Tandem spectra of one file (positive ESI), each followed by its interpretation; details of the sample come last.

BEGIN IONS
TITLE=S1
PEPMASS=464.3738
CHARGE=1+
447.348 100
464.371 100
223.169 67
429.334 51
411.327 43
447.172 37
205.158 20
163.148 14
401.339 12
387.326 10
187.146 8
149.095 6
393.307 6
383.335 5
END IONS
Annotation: Best ion formula, uncertain: C28H50NO4+. Elutes at 92 s.
Fragment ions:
- 163.148 = C12H19+
- 205.158 = C14H21O+
- 223.169 = C14H23O2+
- 387.326 = C26H43O2+ (C2H7NO2 lost)
- 411.327 = C28H43O2+ (2 H2O + NH3 lost)
- 429.334 = C28H45O3+ (H2O + NH3 lost)
- 447.348 = C28H47O4+ (NH3 lost)
- 464.371 = precursor

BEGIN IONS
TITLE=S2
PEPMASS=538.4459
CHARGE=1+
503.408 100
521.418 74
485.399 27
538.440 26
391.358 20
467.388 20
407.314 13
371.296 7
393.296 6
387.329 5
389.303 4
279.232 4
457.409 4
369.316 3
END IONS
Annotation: C32H60NO5+; most likely C32H56O5 as [M+NH4]+. No structure assigned. Elutes at 94 s.
Fragment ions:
- 391.358 = C26H47O2+ (C6H13NO3 lost)
- 407.314 = C25H43O4+ (C7H17NO lost)
- 467.388 = C32H51O2+ (H9NO3 lost)
- 485.399 = C32H53O3+ (2 H2O + NH3 lost)
- 503.408 = C32H55O4+ (H2O + NH3 lost)
- 521.418 = C32H57O5+ (NH3 lost)

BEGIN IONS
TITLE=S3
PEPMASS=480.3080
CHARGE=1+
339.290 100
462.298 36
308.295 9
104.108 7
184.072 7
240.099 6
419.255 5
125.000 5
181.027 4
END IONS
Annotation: Composition C23H47NO7P+; not identified further. Class: Glycerophospholipids. Elutes at 112 s.
Fragment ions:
- 104.108 = C5H14NO+
- 125.000 = C2H6O4P+
- 181.027 = C5H10O5P+
- 240.099 = C8H19NO5P+
- 308.295 = C20H38NO+ (C3H9O6P lost)
- 339.290 = C21H39O3+ (C2H8NO4P lost)
- 419.255 = C21H40O6P+ (C2H7NO lost)
- 462.298 = C23H45NO6P+ (H2O lost)

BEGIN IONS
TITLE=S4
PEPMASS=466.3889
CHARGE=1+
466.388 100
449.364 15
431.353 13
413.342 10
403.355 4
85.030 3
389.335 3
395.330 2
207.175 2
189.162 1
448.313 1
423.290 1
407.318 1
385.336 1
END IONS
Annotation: Composition C28H52NO4+; not identified further. Elutes at 135 s.
Fragment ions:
- 207.175 = C14H23O+
- 395.330 = C28H43O+ (H9NO3 lost)
- 403.355 = C27H47O2+ (CH5NO2 lost)
- 407.318 = C25H43O4+ (C3H9N lost)
- 413.342 = C28H45O2+ (2 H2O + NH3 lost)
- 431.353 = C28H47O3+ (H2O + NH3 lost)
- 449.364 = C28H49O4+ (NH3 lost)
- 466.388 = precursor

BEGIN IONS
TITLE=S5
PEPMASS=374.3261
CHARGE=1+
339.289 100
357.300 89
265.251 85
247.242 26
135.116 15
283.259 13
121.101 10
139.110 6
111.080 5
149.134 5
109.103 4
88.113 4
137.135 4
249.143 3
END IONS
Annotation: Lipid MG 18:1 (C21H40O4, [M+NH4]+); chains and positions are not fixed. Elutes at 168 s.
Fragment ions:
- 111.080 = C7H11O+
- 121.101 = C9H13+
- 135.116 = C10H15+
- 247.242 = C18H31+ (C3H13NO4 lost)
- 265.251 = C18H33O+ (C3H11NO3 lost)
- 339.289 = C21H39O3+ (H2O + NH3 lost)
- 357.300 = C21H41O4+ (NH3 lost)

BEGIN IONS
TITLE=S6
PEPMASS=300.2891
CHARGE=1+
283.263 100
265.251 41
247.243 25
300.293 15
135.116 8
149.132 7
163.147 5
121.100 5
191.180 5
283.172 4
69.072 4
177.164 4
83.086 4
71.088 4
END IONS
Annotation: Composition C18H38NO2+; not identified further. Elutes at 183 s.
Fragment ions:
- 121.100 = C9H13+ (C9H25NO2 lost)
- 135.116 = C10H15+ (C8H23NO2 lost)
- 149.132 = C11H17+ (C7H21NO2 lost)
- 163.147 = C12H19+ (C6H19NO2 lost)
- 247.243 = C18H31+ (2 H2O + NH3 lost)
- 265.251 = C18H33O+ (H2O + NH3 lost)
- 283.263 = C18H35O2+ (NH3 lost)
- 300.293 = precursor

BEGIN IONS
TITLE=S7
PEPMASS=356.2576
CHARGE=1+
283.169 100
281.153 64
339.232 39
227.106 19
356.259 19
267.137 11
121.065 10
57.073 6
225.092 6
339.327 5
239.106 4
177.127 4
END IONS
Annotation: Composition C23H34NO2+; not identified further. Elutes at 199 s.
Fragment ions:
- 121.065 = C8H9O+
- 227.106 = C15H15O2+ (C8H19N lost)
- 283.169 = C19H23O2+ (C4H11N lost)
- 339.232 = C23H31O2+ (NH3 lost)
- 356.259 = precursor

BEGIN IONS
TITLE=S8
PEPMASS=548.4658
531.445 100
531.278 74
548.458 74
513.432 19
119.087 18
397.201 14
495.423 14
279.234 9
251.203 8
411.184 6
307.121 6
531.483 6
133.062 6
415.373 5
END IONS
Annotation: No confident match or formula. Elutes at 212 s.

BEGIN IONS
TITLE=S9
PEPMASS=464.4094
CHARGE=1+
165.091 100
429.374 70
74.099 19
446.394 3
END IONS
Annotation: Best ion formula, uncertain: C29H54NO3+. Elutes at 214 s.
Fragment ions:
- 165.091 = C10H13O2+
- 429.374 = C29H49O2+ (H2O + NH3 lost)

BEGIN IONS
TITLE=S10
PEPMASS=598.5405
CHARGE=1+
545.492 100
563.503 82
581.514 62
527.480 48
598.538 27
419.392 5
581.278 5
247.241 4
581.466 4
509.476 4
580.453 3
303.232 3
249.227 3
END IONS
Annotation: Best formula C36H68O5 as [M+NH4]+; not identified further. Elutes at 220 s.
Fragment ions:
- 527.480 = C36H63O2+ (H9NO3 lost)
- 545.492 = C36H65O3+ (2 H2O + NH3 lost)
- 563.503 = C36H67O4+ (H2O + NH3 lost)
- 581.514 = C36H69O5+ (NH3 lost)
- 598.538 = precursor

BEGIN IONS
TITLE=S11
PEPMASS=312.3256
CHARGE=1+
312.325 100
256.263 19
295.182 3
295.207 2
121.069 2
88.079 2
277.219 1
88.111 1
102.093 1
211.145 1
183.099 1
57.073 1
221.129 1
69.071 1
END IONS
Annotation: C20H42NO+; most likely C20H41NO as [M+H]+. No structure assigned. Elutes at 221 s.
Fragment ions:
- 88.111 = C5H14N+
- 256.263 = C16H34NO+ (C4H8 lost)
- 312.325 = precursor
Structure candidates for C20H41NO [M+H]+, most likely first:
- N-butylhexadecanamide, CCCCCCCCCCCCCCCC(=O)NCCCC: 0.13
- N-decyldecanamide, CCCCCCCCCCNC(=O)CCCCCCCCC: 0.04
- other: 0.83

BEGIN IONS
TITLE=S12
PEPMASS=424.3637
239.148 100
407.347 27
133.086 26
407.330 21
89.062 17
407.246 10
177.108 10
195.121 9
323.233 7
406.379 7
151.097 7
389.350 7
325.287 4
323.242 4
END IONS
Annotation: Unassigned. Elutes at 232 s.

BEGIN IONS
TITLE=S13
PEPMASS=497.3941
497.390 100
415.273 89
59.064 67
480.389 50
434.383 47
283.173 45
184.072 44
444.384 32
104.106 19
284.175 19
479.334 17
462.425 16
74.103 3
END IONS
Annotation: No confident match or formula. Elutes at 240 s.

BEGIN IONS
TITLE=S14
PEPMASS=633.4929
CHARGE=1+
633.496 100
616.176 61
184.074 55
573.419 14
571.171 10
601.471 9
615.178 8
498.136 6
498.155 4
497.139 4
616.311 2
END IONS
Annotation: Lipid: SM 29:1;O2 (C34H69N2O6P, [M+H]+). Elutes at 241 s.
Fragment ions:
- 184.074 = C5H15NO4P+
- 601.471 = C33H66N2O5P+ (CH4O lost)
- 633.496 = precursor

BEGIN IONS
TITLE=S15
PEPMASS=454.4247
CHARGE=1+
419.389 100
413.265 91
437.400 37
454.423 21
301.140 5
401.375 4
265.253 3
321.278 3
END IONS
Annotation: C28H56NO3+; most likely C28H52O3 as [M+NH4]+. No structure assigned. Elutes at 272 s.
Fragment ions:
- 419.389 = C28H51O2+ (H2O + NH3 lost)
- 437.400 = C28H53O3+ (NH3 lost)
- 454.423 = precursor

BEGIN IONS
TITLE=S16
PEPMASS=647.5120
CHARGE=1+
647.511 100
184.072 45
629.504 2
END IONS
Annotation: sphingomyelin; SM 30:1;O2; C35H71N2O6P; [M+H]+. Elutes at 272 s.
Fragment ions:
- 629.504 = C35H70N2O5P+ (H2O lost)
- 647.511 = precursor

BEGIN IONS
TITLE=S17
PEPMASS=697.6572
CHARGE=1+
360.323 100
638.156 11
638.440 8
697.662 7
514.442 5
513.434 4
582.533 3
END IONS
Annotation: Composition C44H86N2NaO2+; not identified further. Another ion of the same compound would help confirm this. Elutes at 273 s.
Fragment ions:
- 360.323 = C22H43NNaO+
- 697.662 = precursor

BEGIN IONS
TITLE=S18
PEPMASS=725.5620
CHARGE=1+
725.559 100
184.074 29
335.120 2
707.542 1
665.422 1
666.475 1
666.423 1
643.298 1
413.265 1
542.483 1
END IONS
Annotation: Lipid SM 36:4;O2 (C41H77N2O6P, [M+H]+); chains and positions are not fixed. Elutes at 306 s.
Fragment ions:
- 184.074 = C5H15NO4P+
- 725.559 = precursor

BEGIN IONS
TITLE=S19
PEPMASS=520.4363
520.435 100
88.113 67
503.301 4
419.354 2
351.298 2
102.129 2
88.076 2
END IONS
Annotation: Unassigned. Elutes at 308 s.

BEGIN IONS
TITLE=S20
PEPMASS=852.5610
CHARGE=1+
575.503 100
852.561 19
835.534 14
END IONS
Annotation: Level 3: PI 34:2 | C43H79O13P | [M+NH4]+. Elutes at 313 s.
Fragment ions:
- 575.503 = C37H67O4+
- 835.534 = C43H80O13P+ (NH3 lost)
- 852.561 = precursor

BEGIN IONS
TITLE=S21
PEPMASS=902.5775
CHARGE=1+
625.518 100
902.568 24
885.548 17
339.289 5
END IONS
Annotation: phosphatidylinositol; PI 38:5; C47H81O13P; [M+NH4]+. Elutes at 321 s.
Fragment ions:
- 339.289 = C21H39O3+
- 885.548 = C47H82O13P+ (NH3 lost)
- 902.568 = precursor

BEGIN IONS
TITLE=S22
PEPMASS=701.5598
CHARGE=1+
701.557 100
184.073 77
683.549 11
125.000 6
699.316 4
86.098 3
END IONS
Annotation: Lipid: SM 34:2;O2 (C39H77N2O6P, [M+H]+). Elutes at 322 s.
Fragment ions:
- 125.000 = C2H6O4P+
- 184.073 = C5H15NO4P+
- 683.549 = C39H76N2O5P+ (H2O lost)
- 701.557 = precursor

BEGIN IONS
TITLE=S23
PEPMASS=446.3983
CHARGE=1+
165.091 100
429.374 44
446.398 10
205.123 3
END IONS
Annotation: Best ion formula, uncertain: C29H52NO2+. Elutes at 329 s.
Fragment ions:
- 165.091 = C10H13O2+
- 429.374 = C29H49O2+ (NH3 lost)
- 446.398 = precursor

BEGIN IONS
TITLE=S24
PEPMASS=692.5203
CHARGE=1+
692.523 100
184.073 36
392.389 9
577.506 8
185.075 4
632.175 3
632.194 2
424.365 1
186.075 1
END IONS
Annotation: [M+H]+ of PC 29:0, C37H74NO8P (rule-based lipid annotation). Elutes at 347 s.
Fragment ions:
- 184.073 = C5H15NO4P+
- 392.389 = C26H50NO+
- 692.523 = precursor

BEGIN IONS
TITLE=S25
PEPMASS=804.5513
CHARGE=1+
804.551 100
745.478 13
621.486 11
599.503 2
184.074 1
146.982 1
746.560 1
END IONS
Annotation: C44H80NNaO8P+; most likely C44H80NO8P as [M+Na]+. No structure assigned. Class: Glycerophospholipids. Elutes at 366 s.
Fragment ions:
- 146.982 = C2H5NaO4P+
- 745.478 = C41H71NaO8P+ (C3H9N lost)
- 804.551 = precursor

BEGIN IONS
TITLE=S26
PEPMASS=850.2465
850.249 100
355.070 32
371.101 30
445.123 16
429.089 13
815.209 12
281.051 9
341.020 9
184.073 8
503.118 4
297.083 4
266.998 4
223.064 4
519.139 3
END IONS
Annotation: Unassigned. Elutes at 367 s.

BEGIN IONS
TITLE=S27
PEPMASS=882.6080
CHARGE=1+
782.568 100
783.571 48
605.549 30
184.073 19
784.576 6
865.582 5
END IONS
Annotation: The ion is best explained as C45H89NO13P+. Elutes at 377 s.
Fragment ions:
- 184.073 = C5H15NO4P+
- 605.549 = C39H73O4+
- 782.568 = C44H81NO8P+ (CH8O5 lost)
- 865.582 = C45H86O13P+ (NH3 lost)

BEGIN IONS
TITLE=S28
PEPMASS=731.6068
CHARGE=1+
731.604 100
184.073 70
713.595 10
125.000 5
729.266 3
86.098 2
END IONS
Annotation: Level 3: SM 36:1;O2 | C41H83N2O6P | [M+H]+. Elutes at 396 s.
Fragment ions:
- 125.000 = C2H6O4P+
- 184.073 = C5H15NO4P+
- 713.595 = C41H82N2O5P+ (H2O lost)
- 731.604 = precursor

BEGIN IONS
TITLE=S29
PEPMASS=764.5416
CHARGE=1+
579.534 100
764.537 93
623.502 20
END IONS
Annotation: Level 3: PS 34:0 | C40H78NO10P | [M+H]+. Elutes at 397 s.
Fragment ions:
- 579.534 = C37H71O4+ (C3H8NO6P lost)
- 623.502 = C34H72O7P+ (C6H7NO3 lost)
- 764.537 = precursor

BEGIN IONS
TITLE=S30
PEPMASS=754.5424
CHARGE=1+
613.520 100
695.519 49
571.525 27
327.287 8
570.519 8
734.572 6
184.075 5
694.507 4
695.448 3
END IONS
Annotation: Composition C42H77NO8P+; not identified further. Class: Glycerophospholipids. Elutes at 403 s.
Fragment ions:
- 184.075 = C12H10NO+
- 613.520 = C40H69O4+ (C2H8NO4P lost)

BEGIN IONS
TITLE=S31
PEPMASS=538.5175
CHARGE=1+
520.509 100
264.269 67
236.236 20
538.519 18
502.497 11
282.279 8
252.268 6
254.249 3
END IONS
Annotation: ceramide; Cer 34:1;O2; C34H67NO3; [M+H]+. Elutes at 410 s.
Fragment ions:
- 236.236 = C16H30N+
- 252.268 = C17H34N+
- 264.269 = C18H34N+
- 282.279 = C18H36NO+
- 502.497 = C34H64NO+ (2 H2O lost)
- 520.509 = C34H66NO2+ (H2O lost)
- 538.519 = precursor

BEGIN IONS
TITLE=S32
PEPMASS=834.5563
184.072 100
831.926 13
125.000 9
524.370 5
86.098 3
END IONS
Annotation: No confident match or formula. Elutes at 412 s.

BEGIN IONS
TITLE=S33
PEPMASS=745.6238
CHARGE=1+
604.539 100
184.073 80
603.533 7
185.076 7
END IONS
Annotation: [M+H]+ of SM 37:1;O2, C42H85N2O6P (rule-based lipid annotation). Only the total of carbons and double bonds is known. Elutes at 414 s.
Fragment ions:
- 184.073 = C5H15NO4P+

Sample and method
Organism: Homo sapiens
Run details: clinical group: Sudden Infant Death Syndrome; method: positive mode; material: postmortem serum
Title: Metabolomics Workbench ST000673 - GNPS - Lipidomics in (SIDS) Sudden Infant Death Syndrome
